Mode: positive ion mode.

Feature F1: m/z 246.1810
72.0811 999 C4H10N+
81.0449 85
84.0445 132 C4H6NO+
84.0809 317 C5H10N+
86.0965 324 C5H12N+
95.0604 83
118.0863 199 C5H12NO2+
129.1022 698 C6H13N2O+
130.0863 406 C6H12NO2+
133.0171 67
147.1128 586 C6H15N2O2+
157.0972 93
177.0434 69
183.1129 272 C9H15N2O2+
215.0892 276
228.1351 107
229.1180 129
246.1810 255 C11H24N3O3+ (precursor)
ID: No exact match. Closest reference: isoleucyl-lysine, CCC(C)C(N)C(=O)NC(CCCCN)C(=O)O ([M+H]+ 260.1969), shifted by -14.0157 (-CH2). (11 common, 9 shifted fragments) So [M+H]+ of C11H23N3O3. The formula is firmer than the structure. Retention time: 26 s.

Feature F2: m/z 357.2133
72.0810 255 C4H10N+
84.0445 70 C4H6NO+
84.0809 557 C5H10N+
86.0965 24 C5H12N+
87.0439 55
110.0713 102
129.1022 375 C6H13N2O+
130.0863 624 C6H12NO2+
134.0710 24
138.0912 55
147.1128 505 C6H15N2O2+
155.1178 42
183.1129 559 C9H15N2O2+
211.1077 36 C10H15N2O3+
251.1127 26
277.0954 31
339.1531 43
357.2134 999 C16H29N4O5+ (precursor)
ID: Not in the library, but it fragments like PyroGlu-Pro-Lys (NCCCCC(NC(=O)C1CCCN1C(=O)C1CCC(=O)N1)C(=O)O) offset by +2.0157 = +H2. (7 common, 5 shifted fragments) That gives C16H28N4O5 ([M+H]+). The formula is firmer than the structure. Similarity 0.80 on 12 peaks. Retention time: 27 s.

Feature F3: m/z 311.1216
70.0654 88
73.0287 74
84.0445 317 C4H6NO+
89.0598 111
102.0549 75 C4H8NO2+
133.0858 55
136.0758 999 C8H10NO+
137.0796 67
165.0547 275 C9H9O3+
180.0880 73
182.0812 487 C9H12NO3+
213.1238 89 C10H17N2O3+
247.1077 463 C13H15N2O3+
287.9844 167
288.9279 145
293.1121 226 C14H17N2O5+
305.9955 64
311.1215 53 C14H19N2O6+ (precursor)
ID: [M+H]+ of C14H18N2O6. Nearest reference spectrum alpha-Glutamyl-Tyrosine, NC(CCC(=O)O)C(=O)NC(Cc1ccc(O)cc1)C(=O)O; the fit is partial, so an isomer is as likely. Retention time: 28 s.

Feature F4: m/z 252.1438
58.0292 25
59.0496 22
73.0287 45 C3H5O2+
87.0441 74 C4H7O2+
89.0597 187 C4H9O2+
102.0549 999 C4H8NO2+
103.0389 143 C4H7O3+
120.0807 207 C8H10N+
121.0859 44
131.0703 46 C6H11O3+
133.0859 106
136.0757 28
165.0549 26
182.0813 33
208.1180 34
234.9517 128
252.1435 85 C10H22NO6+ (precursor)
ID: Ion C10H22NO6+, likely [M+H]+ of C10H21NO6; structure open. Class: Carboxylic acids and derivatives. (p = 0.96). Retention time: 30 s.
Chance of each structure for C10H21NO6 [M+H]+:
- 2-[2-[2-(2-hydroxyethoxy)ethoxy]ethoxy]ethyl 2-aminoacetate, NCC(=O)OCCOCCOCCOCCO 9%
- 2-[2-[2-[2-(2-hydroxyethoxy)ethoxy]ethoxy]ethoxy]acetamide, NC(=O)COCCOCCOCCOCCO 5%
- none of these 86%

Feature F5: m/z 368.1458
84.0446 206 C4H6NO+
87.0441 107 C4H7O2+
96.0445 137 C5H6NO+
102.0550 394 C4H8NO2+
120.0809 285 C8H10N+
124.0393 310 C6H6NO2+
136.0758 741 C8H10NO+
141.0659 887 C6H9N2O2+
142.0497 57 C6H8NO3+
159.0766 999 C6H11N2O3+
165.0547 574 C9H9O3+
182.0812 831 C9H12NO3+
187.0715 482 C7H11N2O4+
207.1125 88 C11H15N2O2+
221.0767 49 C7H13N2O6+
235.1076 57 C12H15N2O3+
247.1072 65 C13H15N2O3+
293.1128 73 C14H17N2O5+
ID: Ion C16H22N3O7+, likely [M+H]+ of C16H21N3O7; structure open. (p = 0.97). Retention time: 35 s.

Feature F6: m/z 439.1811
84.0444 220 C4H6NO+
101.0710 192 C4H9N2O+
102.0550 999 C4H8NO2+
129.0658 660 C5H9N2O2+
130.0500 112 C5H8NO3+
136.0758 337 C8H10NO+
141.0658 77 C6H9N2O2+
159.0768 84 C6H11N2O3+
165.0546 149 C9H9O3+
170.0449 65 C7H8NO4+
182.0814 374 C9H12NO3+
187.0714 276 C7H11N2O4+
227.2008 93
247.1078 267 C13H15N2O3+
258.1083 260 C10H16N3O5+
293.1132 378 C14H17N2O5+
379.8714 119
380.8693 111
ID: Ion C19H27N4O8+, likely [M+H]+ of C19H26N4O8; structure open. Class: Polypeptides. (p = 0.98). Retention time: 38 s.
Chance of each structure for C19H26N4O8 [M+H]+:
- CC(N)C(=O)NCC(=O)NC(CCC(=O)O)C(=O)NC(Cc1ccc(O)cc1)C(=O)O (in silico) 18%
- none of these 82%

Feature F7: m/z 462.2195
60.0448 158 C2H6NO+
72.0810 208 C4H10N+
86.0965 999 C5H12N+
89.0595 358 C4H9O2+
133.0858 179
143.1182 538 C7H15N2O+
157.0606 185 C6H9N2O3+
171.1128 210 C8H15N2O2+
175.0709 227 C6H11N2O4+
203.0662 662 C7H11N2O5+
215.1029 77 C9H15N2O4+
229.1180 158 C10H17N2O4+
260.0872 722 C9H14N3O6+
283.1747 198
327.1655 290
345.1771 241 C14H25N4O6+
360.8531 74
388.8448 198
ID: Ion C18H32N5O9+, likely [M+H]+ of C18H31N5O9; structure open. Class: Polypeptides. (p = 0.96). Retention time: 57 s.

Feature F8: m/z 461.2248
72.0811 999 C4H10N+
73.0287 303 C3H5O2+
84.0444 112 C4H6NO+
86.0965 328 C5H12N+
89.0598 813 C4H9O2+
102.0549 128 C4H8NO2+
133.0858 602
143.1182 129 C7H15N2O+
169.0976 242 C8H13N2O2+
183.1127 457 C9H15N2O2+
187.1079 269 C8H15N2O3+
215.1036 400 C9H15N2O4+
217.0822 285 C8H13N2O5+
229.1177 816 C10H17N2O4+
245.0767 141 C9H13N2O6+
260.0884 234 C9H14N3O6+
283.1756 123
344.1441 140 C14H22N3O7+
ID: Ion C19H33N4O9+, likely [M+H]+ of C19H32N4O9; structure open. Class: Polypeptides. (p = 0.96). Retention time: 60 s.

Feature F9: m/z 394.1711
75.0556 123 C2H7N2O+
87.0555 177 C3H7N2O+
95.0492 241 C6H7O+
115.0502 318 C4H7N2O2+
120.0808 890 C8H10N+
127.0503 252 C5H7N2O2+
166.0865 999 C9H12NO2+
172.0722 233 C6H10N3O3+
177.1023 248 C10H13N2O+
184.0714 168 C7H10N3O3+
201.0981 204 C7H13N4O3+
223.1077 338 C11H15N2O3+
227.2012 162
229.0930 342 C8H13N4O4+
338.8689 104
347.8601 122
366.8629 235
375.8540 99
ID: Ion C17H24N5O6+, likely [M+H]+ of C17H23N5O6; structure open. (p = 0.97). Retention time: 71 s.
Chance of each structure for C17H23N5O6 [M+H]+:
- NCC(=O)NCC(=O)NCC(=O)NCC(=O)NC(Cc1ccccc1)C(=O)O (in silico) 22%
- none of these 78%

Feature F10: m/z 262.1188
74.0238 56 C2H4NO2+
84.9597 40
86.0966 106
87.0441 63
130.0652 163 C9H8N+ indolylmethyl (quinolinium)
132.0808 326 C9H10N+ (piece *Cc1c[nH]c2ccccc12)
142.0652 29 C10H8N+
144.0809 897 C10H10N+
145.0841 43
159.0918 898 C10H11N2+ tryptophan immonium
160.0955 44
170.0600 404 C11H8NO+
171.0637 20
203.0814 197 C11H11N2O2+
234.9521 42
244.9360 396
245.0920 999 C13H13N2O3+
246.0947 61
ID: Level 2: Trp-gly | C13H15N3O3 | [M+H]+ | NC(Cc1c[nH]c2ccccc12)C(=O)NCC(=O)O. (Organic acids and derivatives > Carboxylic acids and derivatives). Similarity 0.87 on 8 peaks. Retention time: 76 s.

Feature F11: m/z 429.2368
70.0654 681 C4H8N+
72.0810 144 C4H10N+
169.0972 33
169.1328 22
185.0916 30
187.1078 28
215.1042 29
215.1392 999 C10H19N2O3+
216.1425 53
330.1655 30
349.1834 202
350.1875 25
ID: Ion C19H33N4O7+, likely [M+H]+ of C19H32N4O7; structure open. Class: Polypeptides. (p = 0.99). Retention time: 80 s.
Chance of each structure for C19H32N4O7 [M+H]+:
- CC(C)C(N)C(=O)NC(CC(=O)O)C(=O)N1CCCC1C(=O)NC(C(=O)O)C(C)C (in silico) 22%
- none of these 78%

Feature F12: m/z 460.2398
73.0286 317 C3H5O2+
84.0446 70 C4H6NO+
86.0965 226 C5H12N+
87.0441 74 C4H7O2+
89.0598 783 C4H9O2+
101.0710 730 C4H9N2O+
102.0549 654 C4H8NO2+
129.0657 999 C5H9N2O2+
132.1018 358 C6H14NO2+
133.0860 429
155.0815 72 C7H11N2O2+
173.0923 58 C7H13N2O3+
177.1120 123 C8H17O4+
183.0767 49 C8H11N2O3+
201.0867 240 C8H13N2O4+
203.1393 132 C9H19N2O3+
258.1078 355 C10H16N3O5+
329.1455 190 C13H21N4O6+
ID: Ion C19H34N5O8+, likely [M+H]+ of C19H33N5O8; structure open. Class: Carboxylic acids and derivatives. (p = 0.93). Retention time: 103 s.

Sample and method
Organism or sample type: Homo sapiens
MS platform: Q Exactive
Study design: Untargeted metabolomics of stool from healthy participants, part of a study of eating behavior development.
Sample metadata: clinical group: healthy; material: stool; method: C18 RP-UHPLC, Q Exactive, positive mode; extract: ethanol-water (9:1)
Dataset: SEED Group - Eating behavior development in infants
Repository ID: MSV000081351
